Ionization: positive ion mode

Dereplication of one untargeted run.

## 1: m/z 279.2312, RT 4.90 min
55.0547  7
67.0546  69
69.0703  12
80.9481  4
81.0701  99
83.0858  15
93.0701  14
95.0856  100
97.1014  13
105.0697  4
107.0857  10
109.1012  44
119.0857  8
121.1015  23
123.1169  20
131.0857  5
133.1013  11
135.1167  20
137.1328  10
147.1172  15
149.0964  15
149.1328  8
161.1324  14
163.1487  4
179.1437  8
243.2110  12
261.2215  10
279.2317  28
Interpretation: The ion is C18H31O2+. Likely class: Fatty Acyls. Confidence 1.00.
Peak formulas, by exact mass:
  279.2317 = precursor
  261.2215 = C18H29O+ loss of H2O
  243.2110 = C18H27+ loss of 2 H2O
  179.1437 = C12H19O+ loss of C6H12O
  163.1487 = C12H19+ loss of C6H12O2
  161.1324 = C12H17+ loss of C6H14O2
  149.1328 = C11H17+ loss of C7H14O2
  149.0964 = C10H13O+ loss of C8H18O
  147.1172 = C11H15+ loss of C7H16O2
  137.1328 = C10H17+ loss of C8H14O2
  135.1167 = C10H15+ loss of C8H16O2
  133.1013 = C10H13+ loss of C8H18O2
  131.0857 = C10H11+ loss of C8H20O2
  123.1169 = C9H15+ loss of C9H16O2
  121.1015 = C9H13+ loss of C9H18O2
  119.0857 = C9H11+ loss of C9H20O2
  109.1012 = C8H13+ loss of C10H18O2
  107.0857 = C8H11+ loss of C10H20O2
  105.0697 = C8H9+ loss of C10H22O2
  97.1014 = C7H13+ loss of C11H18O2
  95.0856 = C7H11+ loss of C11H20O2
  93.0701 = C7H9+ loss of C11H22O2
  83.0858 = C6H11+ loss of C12H20O2
  81.0701 = C6H9+ loss of C12H22O2
  69.0703 = C5H9+
  67.0546 = C5H7+
  55.0547 = C4H7+

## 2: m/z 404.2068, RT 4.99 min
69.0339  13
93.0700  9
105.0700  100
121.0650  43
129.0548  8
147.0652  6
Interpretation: Ion C22H30NO6+, likely [M+NH4]+ of C22H26O6; structure open. Confidence 0.97.
Possible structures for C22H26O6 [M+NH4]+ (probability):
  Cc1ccc(C2OC3COC(c4ccc(C)cc4)OC3C(C(O)CO)O2)cc1 (0.47)
  Cc1ccc(C2OCC(C(O)C(O)C3COC(c4ccc(C)cc4)O3)O2)cc1 (0.09)
  Cc1ccccc1C1OC2COC(c3ccccc3C)OC2C(C(O)CO)O1 (0.04)
  Cc1ccc(C2OCC(C3OC(c4ccc(C)cc4)OC3C(O)CO)O2)cc1 (0.03)
  not listed (0.37)
Peak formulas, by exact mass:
  147.0652 = C6H11O4+
  129.0548 = C6H9O3+
  121.0650 = C8H9O+
  105.0700 = C8H9+
  93.0700 = C7H9+
  69.0339 = C4H5O+

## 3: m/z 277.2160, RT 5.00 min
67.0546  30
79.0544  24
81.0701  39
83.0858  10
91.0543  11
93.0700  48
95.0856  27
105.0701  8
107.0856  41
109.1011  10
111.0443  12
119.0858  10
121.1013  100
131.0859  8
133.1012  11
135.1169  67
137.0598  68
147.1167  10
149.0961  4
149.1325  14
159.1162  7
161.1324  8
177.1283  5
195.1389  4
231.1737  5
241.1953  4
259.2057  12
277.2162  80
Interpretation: The ion is C18H29O2+. Likely class: Fatty Acyls. Confidence 1.00.
Peak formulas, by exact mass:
  277.2162 = precursor
  259.2057 = C18H27O+ loss of H2O
  241.1953 = C18H25+ loss of 2 H2O
  231.1737 = C16H23O+ loss of C2H6O
  195.1389 = C12H19O2+ loss of C6H10
  177.1283 = C12H17O+ loss of C6H12O
  161.1324 = C12H17+ loss of C6H12O2
  159.1162 = C12H15+ loss of C6H14O2
  149.1325 = C11H17+ loss of C7H12O2
  149.0961 = C10H13O+ loss of C8H16O
  147.1167 = C11H15+ loss of C7H14O2
  137.0598 = C8H9O2+ loss of C10H20
  135.1169 = C10H15+ loss of C8H14O2
  133.1012 = C10H13+ loss of C8H16O2
  131.0859 = C10H11+ loss of C8H18O2
  121.1013 = C9H13+ loss of C9H16O2
  119.0858 = C9H11+ loss of C9H18O2
  111.0443 = C6H7O2+ loss of C12H22
  109.1011 = C8H13+ loss of C10H16O2
  107.0856 = C8H11+ loss of C10H18O2
  105.0701 = C8H9+ loss of C10H20O2
  95.0856 = C7H11+ loss of C11H18O2
  93.0700 = C7H9+ loss of C11H20O2
  91.0543 = C7H7+ loss of C11H22O2
  83.0858 = C6H11+ loss of C12H18O2
  81.0701 = C6H9+ loss of C12H20O2
  79.0544 = C6H7+ loss of C12H22O2
  67.0546 = C5H7+

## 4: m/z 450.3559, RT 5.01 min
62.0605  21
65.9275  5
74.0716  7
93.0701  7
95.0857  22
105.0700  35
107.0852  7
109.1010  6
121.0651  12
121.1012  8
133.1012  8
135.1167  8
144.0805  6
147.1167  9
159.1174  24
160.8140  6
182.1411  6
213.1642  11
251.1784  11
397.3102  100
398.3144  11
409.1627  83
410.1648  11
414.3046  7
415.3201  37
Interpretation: The ion is C27H48NO4+. Likely class: Steroids and steroid derivatives. Confidence 0.91.
Peak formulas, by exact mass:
  415.3201 = C27H43O3+ loss of H2O + NH3
  397.3102 = C27H41O2+ loss of 2 H2O + NH3
  213.1642 = C16H21+
  159.1174 = C12H15+
  147.1167 = C11H15+
  135.1167 = C10H15+
  133.1012 = C10H13+
  121.1012 = C9H13+
  121.0651 = C8H9O+
  109.1010 = C8H13+
  107.0852 = C8H11+
  105.0700 = C8H9+
  95.0857 = C7H11+
  93.0701 = C7H9+

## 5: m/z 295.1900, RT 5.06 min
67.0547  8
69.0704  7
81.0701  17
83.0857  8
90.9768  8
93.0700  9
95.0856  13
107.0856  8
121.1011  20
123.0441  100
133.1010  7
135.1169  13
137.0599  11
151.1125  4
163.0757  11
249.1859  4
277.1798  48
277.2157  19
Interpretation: The ion is C17H27O4+. Confidence 1.00.
Peak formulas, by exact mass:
  277.1798 = C17H25O3+ loss of H2O
  249.1859 = C16H25O2+ loss of CH2O2
  163.0757 = C10H11O2+ loss of C7H16O2
  151.1125 = C10H15O+ loss of C7H12O3
  137.0599 = C8H9O2+ loss of C9H18O2
  135.1169 = C10H15+ loss of C7H12O4
  133.1010 = C10H13+ loss of C7H14O4
  123.0441 = C7H7O2+ loss of C10H20O2
  121.1011 = C9H13+ loss of C8H14O4
  107.0856 = C8H11+ loss of C9H16O4
  95.0856 = C7H11+
  93.0700 = C7H9+
  83.0857 = C6H11+
  81.0701 = C6H9+
  69.0704 = C5H9+
  67.0547 = C5H7+
